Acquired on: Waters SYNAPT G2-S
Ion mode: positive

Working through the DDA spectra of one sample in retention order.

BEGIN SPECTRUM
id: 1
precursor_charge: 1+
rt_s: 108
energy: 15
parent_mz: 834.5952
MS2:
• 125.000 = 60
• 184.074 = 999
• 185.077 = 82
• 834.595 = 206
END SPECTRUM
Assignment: [M+H]+ of PC 40:6, C48H84NO8P. Confidence 0.98.
Assigned peaks: 125.000 C2H6O4P+; 184.074 C5H15NO4P+; 834.595 precursor

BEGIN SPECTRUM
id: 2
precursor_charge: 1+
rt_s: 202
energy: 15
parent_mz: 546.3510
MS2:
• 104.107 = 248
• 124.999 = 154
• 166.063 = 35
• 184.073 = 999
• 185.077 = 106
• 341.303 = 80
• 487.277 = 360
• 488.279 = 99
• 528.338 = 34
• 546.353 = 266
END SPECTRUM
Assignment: [M+H]+ of LPC 20:3, C28H52NO7P (rule-based lipid annotation). Double-bond position and branching are not determined.
Assigned peaks: 104.107 C5H14NO+; 124.999 C2H6O4P+; 184.073 C5H15NO4P+; 546.353 precursor

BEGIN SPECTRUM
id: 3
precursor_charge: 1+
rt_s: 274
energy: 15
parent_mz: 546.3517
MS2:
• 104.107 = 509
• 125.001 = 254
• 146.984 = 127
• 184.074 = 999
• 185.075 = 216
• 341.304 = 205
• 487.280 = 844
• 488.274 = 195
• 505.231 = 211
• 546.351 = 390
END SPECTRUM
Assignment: The ion is C26H54NNaO7P+. Confidence 0.98.
Assigned peaks: 104.107 C5H14NO+; 146.984 C4H4O4P+; 487.280 C23H45NaO7P+; 488.274 C22H44NNaO7P+; 546.351 precursor

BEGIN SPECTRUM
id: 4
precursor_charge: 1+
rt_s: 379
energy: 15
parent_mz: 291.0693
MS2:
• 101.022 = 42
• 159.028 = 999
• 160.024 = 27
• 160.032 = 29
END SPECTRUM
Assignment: Inosine, O=c1nc[nH]c2c1ncn2C1OC(CO)C(O)C1O or a close isomer (C10H12N4O5, [M+Na]+). Class: Purine nucleosides. Confidence 0.94.
Assigned peaks: 159.028 C5H4N4NaO+
Candidates for C10H12N4O5 [M+Na]+, with the chance of each: Inosine, O=c1nc[nH]c2c1ncn2C1OC(CO)C(O)C1O: 0.50; something else: 0.50

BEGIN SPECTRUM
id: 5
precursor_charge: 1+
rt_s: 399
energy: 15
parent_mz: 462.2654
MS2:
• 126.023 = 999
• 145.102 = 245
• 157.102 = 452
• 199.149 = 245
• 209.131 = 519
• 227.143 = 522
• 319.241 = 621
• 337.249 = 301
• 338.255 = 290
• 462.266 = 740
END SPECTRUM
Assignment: The ion is C26H40NO4S+. Another ion of the same compound would help confirm this. Confidence 0.98.
Assigned peaks: 126.023 C2H8NO3S+; 145.102 C11H13+; 157.102 C12H13+; 199.149 C15H19+; 227.143 C16H19O+; 462.266 precursor

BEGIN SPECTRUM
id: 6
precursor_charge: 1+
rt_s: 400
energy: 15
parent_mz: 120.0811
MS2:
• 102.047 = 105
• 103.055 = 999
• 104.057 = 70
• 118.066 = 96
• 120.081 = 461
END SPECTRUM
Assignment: The ion is C8H10N+. Confidence 1.00.
Assigned peaks: 102.047 C8H6+•; 103.055 C8H7+; 120.081 precursor

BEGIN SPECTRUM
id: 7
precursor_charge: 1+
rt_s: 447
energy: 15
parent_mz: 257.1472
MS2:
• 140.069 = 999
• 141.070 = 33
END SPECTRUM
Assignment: The ion is C10H22N2NaO4+. Another ion of the same compound would help confirm this. Confidence 0.95.
Assigned peaks: 140.069 C5H11NNaO2+

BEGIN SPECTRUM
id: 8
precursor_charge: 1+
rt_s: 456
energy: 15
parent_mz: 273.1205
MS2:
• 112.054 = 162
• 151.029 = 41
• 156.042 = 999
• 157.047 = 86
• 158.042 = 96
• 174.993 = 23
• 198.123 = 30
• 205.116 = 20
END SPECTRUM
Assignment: The ion is C10H22KN2O4+. Another ion of the same compound would help confirm this. Confidence 0.95.
Assigned peaks: 156.042 C5H11KNO2+
